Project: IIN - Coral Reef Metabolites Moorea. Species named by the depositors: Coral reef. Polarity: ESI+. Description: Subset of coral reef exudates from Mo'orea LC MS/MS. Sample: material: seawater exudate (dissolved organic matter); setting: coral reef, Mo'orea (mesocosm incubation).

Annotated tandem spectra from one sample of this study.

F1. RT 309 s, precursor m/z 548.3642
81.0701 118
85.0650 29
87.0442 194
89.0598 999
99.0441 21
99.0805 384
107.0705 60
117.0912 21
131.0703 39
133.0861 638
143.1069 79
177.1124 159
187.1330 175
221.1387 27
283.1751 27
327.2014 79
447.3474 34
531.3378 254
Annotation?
Ion C24H54NO12+, likely [M+NH4]+ of C24H50O12; structure open. Class: Organooxygen compounds.
Peak assignments: 81.0701 = C6H9+; 87.0442 = C4H7O2+; 89.0598 = C4H9O2+; 99.0805 = C6H11O+; 107.0705 = C4H11O3+; 133.0861 = C6H13O3+; 143.1069 = C8H15O2+; 177.1124 = C8H17O4+; 187.1330 = C10H19O3+; 327.2014 = C14H31O8+; 531.3378 = C24H51O12+ (NH3 lost)

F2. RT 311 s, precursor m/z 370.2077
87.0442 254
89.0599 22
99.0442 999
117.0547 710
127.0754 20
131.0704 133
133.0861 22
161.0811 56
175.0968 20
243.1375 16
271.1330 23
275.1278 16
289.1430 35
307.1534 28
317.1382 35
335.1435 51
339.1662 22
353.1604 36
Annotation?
Ion C15H32NO9+, likely [M+NH4]+ of C15H28O9; structure open. Class: Carboxylic acids and derivatives.
Possible structures for C15H28O9 [M+NH4]+ (probability): 0.10 COC(=O)CCOCCOCCOCCOCCOCCC(=O)O; 0.04 COC(=O)CCOCCOCCOCCOCCOCC(=O)OC; 0.86 none of these
Peak assignments: 87.0442 = C4H7O2+; 99.0442 = C5H7O2+; 117.0547 = C5H9O3+; 131.0704 = C6H11O3+; 161.0811 = C7H13O4+

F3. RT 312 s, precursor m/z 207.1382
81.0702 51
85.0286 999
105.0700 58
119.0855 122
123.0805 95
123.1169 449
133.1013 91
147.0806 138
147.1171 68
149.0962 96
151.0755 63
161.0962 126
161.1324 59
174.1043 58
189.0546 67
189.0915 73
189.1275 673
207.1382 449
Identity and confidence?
Composition C13H19O2+; not identified further.
Peak assignments: 81.0702 = C6H9+; 85.0286 = C4H5O2+; 105.0700 = C8H9+; 119.0855 = C9H11+ (C4H8O2 lost); 123.0805 = C8H11O+ (C5H8O lost); 123.1169 = C9H15+ (C4H4O2 lost); 133.1013 = C10H13+ (C3H6O2 lost); 147.0806 = C10H11O+ (C3H8O lost); 147.1171 = C11H15+ (C2H4O2 lost); 149.0962 = C10H13O+ (C3H6O lost); 151.0755 = C9H11O2+ (C4H8 lost); 161.0962 = C11H13O+ (C2H6O lost); 161.1324 = C12H17+ (CH2O2 lost); 189.1275 = C13H17O+ (H2O lost); 207.1382 = C13H19O2+ precursor

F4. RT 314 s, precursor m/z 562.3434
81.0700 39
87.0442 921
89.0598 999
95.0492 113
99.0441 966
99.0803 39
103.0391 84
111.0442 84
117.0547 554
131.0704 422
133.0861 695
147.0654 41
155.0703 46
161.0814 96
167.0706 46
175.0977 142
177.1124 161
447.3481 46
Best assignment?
Ion C24H52NO13+, likely [M+NH4]+ of C24H48O13; structure open.
Possible structures for C24H48O13 [M+NH4]+ (probability): 0.47 COC(=O)CCOCCOCCOCCOCCOCCOCCOCCOCCOCCOCCO; 0.53 none of these
Peak assignments: 87.0442 = C4H7O2+; 89.0598 = C4H9O2+; 95.0492 = C6H7O+; 99.0441 = C5H7O2+; 103.0391 = C4H7O3+; 111.0442 = C6H7O2+; 117.0547 = C5H9O3+; 131.0704 = C6H11O3+; 133.0861 = C6H13O3+; 147.0654 = C6H11O4+; 155.0703 = C8H11O3+; 161.0814 = C7H13O4+; 167.0706 = C9H11O3+; 175.0977 = C8H15O4+; 177.1124 = C8H17O4+

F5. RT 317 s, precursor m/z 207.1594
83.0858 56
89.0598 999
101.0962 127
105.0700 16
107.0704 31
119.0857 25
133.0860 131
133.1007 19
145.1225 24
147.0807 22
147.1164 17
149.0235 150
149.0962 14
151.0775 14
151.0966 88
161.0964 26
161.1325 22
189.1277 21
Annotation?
C10H22O4, seen as [M+H]+; assigned to Triethylene glycol monobutyl ether, CCCCOCCOCCOCCO. Class: Organooxygen compounds.
Possible structures for C10H22O4 [M+H]+ (probability): 0.96 Triethylene glycol monobutyl ether, CCCCOCCOCCOCCO; 0.04 none of these
Peak assignments: 83.0858 = C6H11+; 89.0598 = C4H9O2+ (piece *CCOCCO); 101.0962 = C6H13O+ (piece *CCOCCCC); 133.0860 = C6H13O3+ (piece *CCOCCOCCO); 151.0966 = C6H15O4+ (piece *OCCOCCOCCO)

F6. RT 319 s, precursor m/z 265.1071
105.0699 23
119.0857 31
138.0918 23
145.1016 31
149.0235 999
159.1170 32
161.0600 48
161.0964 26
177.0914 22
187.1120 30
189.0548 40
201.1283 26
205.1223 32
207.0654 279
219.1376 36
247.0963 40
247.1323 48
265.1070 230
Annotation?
Composition C14H17O5+; not identified further.
Peak assignments: 149.0235 = C8H5O3+; 161.0600 = C10H9O2+; 207.0654 = C11H11O4+ (C3H6O lost); 265.1070 = C14H17O5+ precursor

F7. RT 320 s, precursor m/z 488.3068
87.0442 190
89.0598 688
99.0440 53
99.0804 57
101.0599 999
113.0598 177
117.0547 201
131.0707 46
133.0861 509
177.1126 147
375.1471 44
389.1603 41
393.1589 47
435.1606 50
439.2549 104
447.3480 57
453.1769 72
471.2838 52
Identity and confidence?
Ion C21H46NO11+, likely [M+NH4]+ of C21H42O11; structure open.
Peak assignments: 87.0442 = C4H7O2+; 89.0598 = C4H9O2+; 99.0440 = C5H7O2+; 99.0804 = C6H11O+; 101.0599 = C5H9O2+; 113.0598 = C6H9O2+; 117.0547 = C5H9O3+; 131.0707 = C6H11O3+; 133.0861 = C6H13O3+; 177.1126 = C8H17O4+; 439.2549 = C20H39O10+ (CH7NO lost)

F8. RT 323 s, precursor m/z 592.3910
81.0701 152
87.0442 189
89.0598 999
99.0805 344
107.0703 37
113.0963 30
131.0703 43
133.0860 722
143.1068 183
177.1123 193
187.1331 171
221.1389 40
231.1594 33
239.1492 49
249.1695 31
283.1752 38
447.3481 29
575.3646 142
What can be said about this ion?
Ion C26H58NO13+, likely [M+NH4]+ of C26H54O13; structure open. Class: Organooxygen compounds.
Peak assignments: 81.0701 = C6H9+; 87.0442 = C4H7O2+; 89.0598 = C4H9O2+; 99.0805 = C6H11O+; 131.0703 = C6H11O3+; 133.0860 = C6H13O3+; 143.1068 = C8H15O2+; 177.1123 = C8H17O4+; 187.1331 = C10H19O3+; 239.1492 = C10H23O6+; 575.3646 = C26H55O13+ (NH3 lost)

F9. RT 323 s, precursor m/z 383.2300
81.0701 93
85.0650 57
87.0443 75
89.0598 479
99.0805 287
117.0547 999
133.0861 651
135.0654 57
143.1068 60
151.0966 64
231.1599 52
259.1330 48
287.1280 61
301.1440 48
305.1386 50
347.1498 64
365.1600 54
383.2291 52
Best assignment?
Ion C17H35O9+, likely [M+H]+ of C17H34O9; structure open.
Peak assignments: 81.0701 = C6H9+; 85.0650 = C5H9O+; 87.0443 = C4H7O2+; 89.0598 = C4H9O2+; 99.0805 = C6H11O+; 117.0547 = C5H9O3+; 133.0861 = C6H13O3+; 135.0654 = C5H11O4+; 143.1068 = C8H15O2+; 151.0966 = C6H15O4+; 231.1599 = C12H23O4+; 383.2291 = C17H35O9+ precursor

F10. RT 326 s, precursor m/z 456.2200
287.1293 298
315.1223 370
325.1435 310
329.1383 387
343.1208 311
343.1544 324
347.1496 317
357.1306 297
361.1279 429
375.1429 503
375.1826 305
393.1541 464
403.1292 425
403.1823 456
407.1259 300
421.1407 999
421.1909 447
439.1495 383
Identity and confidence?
No confident match or formula.

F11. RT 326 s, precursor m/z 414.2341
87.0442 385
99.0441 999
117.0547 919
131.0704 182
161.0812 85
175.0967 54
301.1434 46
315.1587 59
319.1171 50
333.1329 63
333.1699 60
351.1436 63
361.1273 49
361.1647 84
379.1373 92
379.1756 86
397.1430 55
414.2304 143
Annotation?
Ion C17H36NO10+, likely [M+NH4]+ of C17H32O10; structure open. Class: Carboxylic acids and derivatives.
Possible structures for C17H32O10 [M+NH4]+ (probability): 0.22 COC(=O)CCOCCOCCOCCOCCOCCOCCC(=O)O; 0.10 COC(=O)CCOCCOCCOCCOCCOCCOCC(=O)OC; 0.68 none of these
Peak assignments: 87.0442 = C4H7O2+; 99.0441 = C5H7O2+; 117.0547 = C5H9O3+; 131.0704 = C6H11O3+; 161.0812 = C7H13O4+; 175.0967 = C8H15O4+; 414.2304 = C17H36NO10+ precursor

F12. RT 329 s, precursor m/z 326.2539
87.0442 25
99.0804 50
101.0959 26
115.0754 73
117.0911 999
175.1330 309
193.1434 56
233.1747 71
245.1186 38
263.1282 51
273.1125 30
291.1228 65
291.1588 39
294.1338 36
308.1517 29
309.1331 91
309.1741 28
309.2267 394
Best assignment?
Ion C15H36NO6+, likely [M+NH4]+ of C15H32O6; structure open. Class: Organooxygen compounds.
Peak assignments: 99.0804 = C6H11O+; 115.0754 = C6H11O2+; 117.0911 = C6H13O2+; 175.1330 = C9H19O3+; 193.1434 = C9H21O4+; 233.1747 = C12H25O4+ (C3H11NO2 lost); 309.2267 = C15H33O6+ (NH3 lost)

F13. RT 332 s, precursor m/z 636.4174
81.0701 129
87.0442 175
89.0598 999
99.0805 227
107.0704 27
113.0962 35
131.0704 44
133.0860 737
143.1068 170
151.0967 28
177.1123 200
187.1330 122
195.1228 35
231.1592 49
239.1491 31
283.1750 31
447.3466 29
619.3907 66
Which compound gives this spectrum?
Ion C28H62NO14+, likely [M+NH4]+ of C28H58O14; structure open.
Peak assignments: 81.0701 = C6H9+; 87.0442 = C4H7O2+; 89.0598 = C4H9O2+; 99.0805 = C6H11O+; 131.0704 = C6H11O3+; 133.0860 = C6H13O3+; 143.1068 = C8H15O2+; 177.1123 = C8H17O4+; 187.1330 = C10H19O3+; 231.1592 = C12H23O4+; 619.3907 = C28H59O14+ (NH3 lost)

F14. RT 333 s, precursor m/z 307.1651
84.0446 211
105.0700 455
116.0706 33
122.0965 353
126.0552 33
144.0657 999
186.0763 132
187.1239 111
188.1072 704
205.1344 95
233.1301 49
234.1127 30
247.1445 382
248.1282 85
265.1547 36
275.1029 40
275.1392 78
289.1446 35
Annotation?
Ion C16H23N2O4+, likely [M+H]+ of C16H22N2O4; structure open.
Possible structures for C16H22N2O4 [M+H]+ (probability): 0.21 COC(=O)C(CCC(=O)NCCc1ccccc1)NC(C)=O (in silico); 0.79 none of these
Peak assignments: 84.0446 = C4H6NO+; 105.0700 = C8H9+; 122.0965 = C8H12N+; 144.0657 = C6H10NO3+; 186.0763 = C8H12NO4+; 187.1239 = C12H15N2+; 188.1072 = C12H14NO+; 205.1344 = C12H17N2O+; 247.1445 = C14H19N2O2+ (C2H4O2 lost); 248.1282 = C14H18NO3+ (C2H5NO lost); 275.1392 = C15H19N2O3+ (CH4O lost)

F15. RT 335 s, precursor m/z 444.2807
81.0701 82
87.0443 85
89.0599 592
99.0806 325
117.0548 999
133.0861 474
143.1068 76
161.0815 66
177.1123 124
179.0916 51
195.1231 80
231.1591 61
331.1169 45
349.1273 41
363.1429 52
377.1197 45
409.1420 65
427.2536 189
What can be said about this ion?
Ion C19H42NO10+, likely [M+NH4]+ of C19H38O10; structure open.
Peak assignments: 81.0701 = C6H9+; 87.0443 = C4H7O2+; 89.0599 = C4H9O2+; 99.0806 = C6H11O+; 117.0548 = C5H9O3+; 133.0861 = C6H13O3+; 143.1068 = C8H15O2+; 161.0815 = C7H13O4+; 177.1123 = C8H17O4+; 179.0916 = C7H15O5+; 195.1231 = C8H19O5+; 231.1591 = C12H23O4+; 427.2536 = C19H39O10+ (NH3 lost)

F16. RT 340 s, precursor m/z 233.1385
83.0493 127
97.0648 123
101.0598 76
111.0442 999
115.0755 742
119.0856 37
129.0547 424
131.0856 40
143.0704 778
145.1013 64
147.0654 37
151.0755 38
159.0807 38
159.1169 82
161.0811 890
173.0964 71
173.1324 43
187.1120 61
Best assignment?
Ion C11H21O5+, likely [M+H]+ of C11H20O5; structure open.
Possible structures for C11H20O5 [M+H]+ (probability): 0.15 6-O-(4-hydroxybutyl) 1-O-methyl hexanedioate, COC(=O)CCCCC(=O)OCCCCO; 0.09 7-(4-hydroxybutoxy)-7-oxoheptanoic acid, O=C(O)CCCCCC(=O)OCCCCO; 0.04 7-(3-hydroxybutoxy)-7-oxoheptanoic acid, CC(O)CCOC(=O)CCCCCC(=O)O; 0.72 none of these
Peak assignments: 83.0493 = C5H7O+; 97.0648 = C6H9O+; 101.0598 = C5H9O2+; 111.0442 = C6H7O2+; 115.0755 = C6H11O2+; 129.0547 = C6H9O3+; 143.0704 = C7H11O3+ (C4H10O2 lost); 161.0811 = C7H13O4+ (C4H8O lost)

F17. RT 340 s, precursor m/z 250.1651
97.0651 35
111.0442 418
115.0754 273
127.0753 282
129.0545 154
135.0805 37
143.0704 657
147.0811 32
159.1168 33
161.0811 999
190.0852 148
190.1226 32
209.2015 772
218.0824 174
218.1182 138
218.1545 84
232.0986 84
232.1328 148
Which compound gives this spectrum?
Composition C11H24NO5+; not identified further. This ion alone may not settle the call.
Peak assignments: 111.0442 = C6H7O2+; 115.0754 = C6H11O2+; 127.0753 = C7H11O2+; 129.0545 = C6H9O3+; 161.0811 = C7H13O4+ (C4H11NO lost)

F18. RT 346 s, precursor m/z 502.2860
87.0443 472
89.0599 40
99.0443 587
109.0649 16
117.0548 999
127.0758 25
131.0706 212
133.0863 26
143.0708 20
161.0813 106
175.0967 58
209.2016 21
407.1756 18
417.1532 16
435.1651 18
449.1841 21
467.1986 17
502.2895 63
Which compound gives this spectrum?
Ion C21H44NO12+, likely [M+NH4]+ of C21H40O12; structure open.
Possible structures for C21H40O12 [M+NH4]+ (probability): 0.28 COC(=O)CCOCCOCCOCCOCCOCCOCCOCCOCCC(=O)O; 0.14 COC(=O)CCOCCOCCOCCOCCOCCOCCOCCOCC(=O)OC; 0.06 CC(=O)OCCOCCOCCOCCOCCOCCOCCOCCOCCC(=O)O; 0.52 none of these
Peak assignments: 87.0443 = C4H7O2+; 99.0443 = C5H7O2+; 117.0548 = C5H9O3+; 131.0706 = C6H11O3+; 161.0813 = C7H13O4+; 175.0967 = C8H15O4+; 502.2895 = C21H44NO12+ precursor

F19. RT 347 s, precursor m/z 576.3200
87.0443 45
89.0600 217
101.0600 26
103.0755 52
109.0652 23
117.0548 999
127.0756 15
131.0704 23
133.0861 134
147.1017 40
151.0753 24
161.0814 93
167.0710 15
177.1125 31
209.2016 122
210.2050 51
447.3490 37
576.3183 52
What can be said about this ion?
Ion C24H50NO14+, likely [M+NH4]+ of C24H46O14; structure open. Class: Carboxylic acids and derivatives.
Possible structures for C24H46O14 [M+NH4]+ (probability): 0.24 O=C(O)CCOCCOCCOCCOCCOCCOCCOCCOCCOCCOCCC(=O)O; 0.22 COC(=O)COCCOCCOCCOCCOCCOCCOCCOCCOCCOCC(=O)OC; 0.54 none of these
Peak assignments: 87.0443 = C4H7O2+; 89.0600 = C4H9O2+; 103.0755 = C5H11O2+; 117.0548 = C5H9O3+; 133.0861 = C6H13O3+; 161.0814 = C7H13O4+; 576.3183 = C24H50NO14+ precursor

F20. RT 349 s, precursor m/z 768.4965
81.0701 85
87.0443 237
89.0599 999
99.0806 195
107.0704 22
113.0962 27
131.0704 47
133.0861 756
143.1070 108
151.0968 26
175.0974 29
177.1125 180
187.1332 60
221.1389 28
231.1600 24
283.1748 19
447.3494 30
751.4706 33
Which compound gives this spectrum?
Ion C34H74NO17+, likely [M+NH4]+ of C34H70O17; structure open. Class: Organooxygen compounds.
Possible structures for C34H70O17 [M+NH4]+ (probability): 0.07 CCC(CO)(COCCOCCOCCOCCOCCOCCOCCO)COCCOCCOCCOCCOCCOCCOCCO (in silico); 0.04 CCC(COCCOCCOCCOCCO)(COCCOCCOCCOCCOCCO)COCCOCCOCCOCCOCCO (in silico); 0.89 none of these
Peak assignments: 81.0701 = C6H9+; 87.0443 = C4H7O2+; 89.0599 = C4H9O2+; 99.0806 = C6H11O+; 131.0704 = C6H11O3+; 133.0861 = C6H13O3+; 143.1070 = C8H15O2+; 177.1125 = C8H17O4+; 187.1332 = C10H19O3+

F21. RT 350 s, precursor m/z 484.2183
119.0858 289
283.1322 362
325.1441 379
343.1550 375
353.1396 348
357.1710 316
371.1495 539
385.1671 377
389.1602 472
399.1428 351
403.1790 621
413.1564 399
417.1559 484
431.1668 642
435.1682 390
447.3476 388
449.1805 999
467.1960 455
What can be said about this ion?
Ion C23H34NO10+, likely [M+NH4]+ of C23H30O10; structure open.
Peak assignments: 119.0858 = C9H11+; 325.1441 = C20H21O4+; 343.1550 = C20H23O5+; 353.1396 = C21H21O5+; 357.1710 = C21H25O5+; 371.1495 = C21H23O6+; 389.1602 = C21H25O7+ (C2H9NO3 lost); 399.1428 = C22H23O7+ (CH11NO3 lost); 417.1559 = C22H25O8+ (CH9NO2 lost); 449.1805 = C23H29O9+ (H2O + NH3 lost)

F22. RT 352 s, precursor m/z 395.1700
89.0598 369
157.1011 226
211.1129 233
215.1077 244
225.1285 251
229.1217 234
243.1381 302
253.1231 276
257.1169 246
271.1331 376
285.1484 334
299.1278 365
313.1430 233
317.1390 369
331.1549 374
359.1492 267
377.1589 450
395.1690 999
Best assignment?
Composition C20H27O8+; not identified further.
Peak assignments: 89.0598 = C4H9O2+; 157.1011 = C12H13+; 211.1129 = C15H15O+; 215.1077 = C14H15O2+; 225.1285 = C16H17O+; 229.1217 = C15H17O2+; 243.1381 = C16H19O2+; 253.1231 = C17H17O2+; 257.1169 = C16H17O3+; 271.1331 = C17H19O3+; 285.1484 = C18H21O3+; 299.1278 = C18H19O4+ (C2H8O4 lost); 313.1430 = C19H21O4+ (CH6O4 lost); 317.1390 = C18H21O5+ (C2H6O3 lost); 331.1549 = C19H23O5+ (CH2O2 + H2O lost); 359.1492 = C20H23O6+ (2 H2O lost); 377.1589 = C20H25O7+ (H2O lost); 395.1690 = C20H27O8+ precursor

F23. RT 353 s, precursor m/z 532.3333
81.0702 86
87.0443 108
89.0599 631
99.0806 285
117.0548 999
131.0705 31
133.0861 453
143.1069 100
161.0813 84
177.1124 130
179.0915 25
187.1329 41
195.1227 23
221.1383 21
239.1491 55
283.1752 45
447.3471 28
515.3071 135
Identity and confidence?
Ion C23H50NO12+, likely [M+NH4]+ of C23H46O12; structure open.
Peak assignments: 81.0702 = C6H9+; 87.0443 = C4H7O2+; 89.0599 = C4H9O2+; 99.0806 = C6H11O+; 117.0548 = C5H9O3+; 133.0861 = C6H13O3+; 143.1069 = C8H15O2+; 161.0813 = C7H13O4+; 177.1124 = C8H17O4+; 187.1329 = C10H19O3+; 239.1491 = C10H23O6+; 283.1752 = C12H27O7+; 515.3071 = C23H47O12+ (NH3 lost)

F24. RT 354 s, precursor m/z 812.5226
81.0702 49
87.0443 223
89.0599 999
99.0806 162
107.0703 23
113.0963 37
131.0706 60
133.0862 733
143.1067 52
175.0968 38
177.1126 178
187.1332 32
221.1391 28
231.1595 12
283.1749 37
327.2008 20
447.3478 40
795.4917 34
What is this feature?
Ion C36H78NO18+, likely [M+NH4]+ of C36H74O18; structure open. Class: Organooxygen compounds.
Possible structures for C36H74O18 [M+NH4]+ (probability): 0.30 CCC(COCCOCCOCCOCCOCCO)(COCCOCCOCCOCCOCCO)COCCOCCOCCOCCOCCO; 0.05 CCC(COCCOCCOCCOCCO)(COCCOCCOCCOCCO)COCCOCCOCCOCCOCCOCCOCCO (in silico); 0.04 CCC(CO)(COCCOCCOCCOCCOCCOCCOCCO)COCCOCCOCCOCCOCCOCCOCCOCCO (in silico); 0.61 none of these
Peak assignments: 81.0702 = C6H9+; 87.0443 = C4H7O2+; 89.0599 = C4H9O2+; 99.0806 = C6H11O+; 131.0706 = C6H11O3+; 133.0862 = C6H13O3+; 143.1067 = C8H15O2+; 177.1126 = C8H17O4+

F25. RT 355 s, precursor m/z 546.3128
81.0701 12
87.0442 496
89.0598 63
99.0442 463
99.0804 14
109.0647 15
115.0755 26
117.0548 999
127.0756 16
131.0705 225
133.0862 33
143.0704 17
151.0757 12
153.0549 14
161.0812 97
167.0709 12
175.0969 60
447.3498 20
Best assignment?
Ion C23H48NO13+, likely [M+NH4]+ of C23H44O13; structure open. Class: Carboxylic acids and derivatives.
Possible structures for C23H44O13 [M+NH4]+ (probability): 0.18 COC(=O)CCOCCOCCOCCOCCOCCOCCOCCOCCOCCC(=O)O; 0.06 COC(=O)CCOCCOCCOCCOCCOCCOCCOCCOCCOCC(=O)OC; 0.76 none of these
Peak assignments: 87.0442 = C4H7O2+; 89.0598 = C4H9O2+; 99.0442 = C5H7O2+; 117.0548 = C5H9O3+; 131.0705 = C6H11O3+; 161.0812 = C7H13O4+; 175.0969 = C8H15O4+

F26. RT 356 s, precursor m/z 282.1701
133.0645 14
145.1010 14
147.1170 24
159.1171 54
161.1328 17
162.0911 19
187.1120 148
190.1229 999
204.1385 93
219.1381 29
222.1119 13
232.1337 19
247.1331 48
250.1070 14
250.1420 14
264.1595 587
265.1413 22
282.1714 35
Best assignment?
Ion C15H24NO4+, likely [M+H]+ of C15H23NO4; structure open.
Peak assignments: 159.1171 = C12H15+; 187.1120 = C13H15O+ (C2H9NO3 lost); 190.1229 = C12H16NO+ (C3H8O3 lost); 204.1385 = C13H18NO+ (C2H6O3 lost); 247.1331 = C15H19O3+ (H2O + NH3 lost); 264.1595 = C15H22NO3+ (H2O lost); 282.1714 = C15H24NO4+ precursor

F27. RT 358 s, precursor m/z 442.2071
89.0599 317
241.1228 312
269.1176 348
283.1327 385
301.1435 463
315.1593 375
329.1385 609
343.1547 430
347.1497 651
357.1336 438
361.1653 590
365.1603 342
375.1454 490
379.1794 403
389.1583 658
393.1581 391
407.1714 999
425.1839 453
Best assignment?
Ion C21H32NO9+, likely [M+NH4]+ of C21H28O9; structure open.
Peak assignments: 89.0599 = C4H9O2+; 241.1228 = C16H17O2+; 283.1327 = C18H19O3+; 301.1435 = C18H21O4+; 315.1593 = C19H23O4+; 329.1385 = C19H21O5+; 343.1547 = C20H23O5+ (CH9NO4 lost); 347.1497 = C19H23O6+ (C2H9NO3 lost); 357.1336 = C20H21O6+ (CH11NO3 lost); 361.1653 = C20H25O6+ (CH7NO3 lost); 365.1603 = C19H25O7+ (C2H7NO2 lost); 375.1454 = C20H23O7+ (CH9NO2 lost); 389.1583 = C21H25O7+ (2 H2O + NH3 lost); 407.1714 = C21H27O8+ (H2O + NH3 lost)

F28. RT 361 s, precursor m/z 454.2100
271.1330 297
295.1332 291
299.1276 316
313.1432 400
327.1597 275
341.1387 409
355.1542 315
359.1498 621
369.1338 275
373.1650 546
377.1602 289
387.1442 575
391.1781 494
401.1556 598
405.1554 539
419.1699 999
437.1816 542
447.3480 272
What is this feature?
Ion C22H32NO9+, likely [M+NH4]+ of C22H28O9; structure open.
Peak assignments: 271.1330 = C17H19O3+; 295.1332 = C19H19O3+; 313.1432 = C19H21O4+; 327.1597 = C20H23O4+; 341.1387 = C20H21O5+; 355.1542 = C21H23O5+ (CH9NO4 lost); 359.1498 = C20H23O6+ (C2H9NO3 lost); 369.1338 = C21H21O6+ (CH11NO3 lost); 373.1650 = C21H25O6+ (CH7NO3 lost); 377.1602 = C20H25O7+ (C2H7NO2 lost); 387.1442 = C21H23O7+ (CH9NO2 lost); 405.1554 = C21H25O8+ (CH7NO lost); 419.1699 = C22H27O8+ (H2O + NH3 lost); 437.1816 = C22H29O9+ (NH3 lost)

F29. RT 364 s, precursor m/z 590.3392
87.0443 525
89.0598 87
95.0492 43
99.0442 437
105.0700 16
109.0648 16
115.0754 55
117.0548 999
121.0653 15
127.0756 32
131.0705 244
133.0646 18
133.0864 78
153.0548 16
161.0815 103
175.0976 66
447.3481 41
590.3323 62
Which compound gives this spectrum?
Ion C25H52NO14+, likely [M+NH4]+ of C25H48O14; structure open.
Possible structures for C25H48O14 [M+NH4]+ (probability): 0.26 COC(=O)CCOCCOCCOCCOCCOCCOCCOCCOCCOCCOCCC(=O)O; 0.05 CC(=O)OCCOCCOCCOCCOCCOCCOCCOCCOCCOCCOCCC(=O)O; 0.03 COC(=O)CCOCCOCCOCCOCCOCCOCCOCCOCCOCCOCC(=O)OC; 0.66 none of these
Peak assignments: 87.0443 = C4H7O2+; 89.0598 = C4H9O2+; 95.0492 = C6H7O+; 99.0442 = C5H7O2+; 115.0754 = C6H11O2+; 117.0548 = C5H9O3+; 131.0705 = C6H11O3+; 133.0864 = C6H13O3+; 161.0815 = C7H13O4+; 175.0976 = C8H15O4+; 590.3323 = C25H52NO14+ precursor
